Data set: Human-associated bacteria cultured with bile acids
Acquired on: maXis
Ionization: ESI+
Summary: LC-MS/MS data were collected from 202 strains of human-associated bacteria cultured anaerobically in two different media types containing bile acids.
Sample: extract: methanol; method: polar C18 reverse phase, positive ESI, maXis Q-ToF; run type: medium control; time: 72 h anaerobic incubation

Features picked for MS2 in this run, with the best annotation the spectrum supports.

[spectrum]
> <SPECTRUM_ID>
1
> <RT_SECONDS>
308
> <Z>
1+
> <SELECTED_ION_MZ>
432.3111
135.1178	31
147.1160	28 [C11H15+]
149.1309	30
158.0810	52 [C7H12NO3+]
159.1160	40 [C12H15+]
187.1471	53 [C14H19+]
189.1648	36
199.1471	23 [C15H19+]
201.1648	35
211.1492	39
214.1618	24
215.1794	55 [C16H23+]
227.1778	22
229.1951	24 [C17H25+]
231.1786	22
321.2582	48 [C24H33+]
332.2240	23
339.2685	100 [C24H35O+ loss of C2H7NO3]
340.2684	27
414.3004	80 [C26H40NO3+ loss of H2O]
415.3013	31
416.2994	23
ID: The ion is C26H42NO4+. Confidence 1.00.

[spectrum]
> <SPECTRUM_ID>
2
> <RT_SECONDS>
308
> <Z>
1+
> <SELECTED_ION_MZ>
414.3005
93.0697	44 [C7H9+]
105.0695	48 [C8H9+]
107.0856	33 [C8H11+]
133.1004	52 [C10H13+]
135.1161	59 [C10H15+]
147.1164	48 [C11H15+]
149.1333	43
158.0799	54
161.1330	51 [C12H17+]
169.1011	37 [C13H13+]
173.1311	35
175.1481	40 [C13H19+]
201.1638	46 [C15H21+]
211.1457	63
215.1807	61
225.1625	34 [C17H21+]
229.1579	64 [C16H21O+]
229.1952	41 [C17H25+]
243.1762	34
321.2576	100 [C24H33+ loss of C2H7NO3]
339.2675	84 [C24H35O+ loss of C2H5NO2]
414.2984	61 [precursor]
ID: The ion is C26H40NO3+. Likely class: Steroids and steroid derivatives. Confidence 1.00.

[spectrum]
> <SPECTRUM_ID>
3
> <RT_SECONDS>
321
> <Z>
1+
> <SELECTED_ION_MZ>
300.2899
79.0558	10
81.0706	8 [C6H9+]
82.0642	6 [C5H8N+]
83.0505	9
83.0855	16 [C6H11+]
84.9600	7
93.0667	9
95.0859	18 [C7H11+]
97.0677	7
97.0993	7
109.1023	6
211.9461	7
218.1080	8
235.7388	6
252.2681	42 [C17H34N+ loss of CH4O2]
253.2678	8
254.2794	6
264.2665	30
265.2787	13
282.2794	100 [C18H36NO+ loss of H2O]
283.2802	23
296.0372	7
ID: The ion is C18H38NO2+. Confidence 1.00.
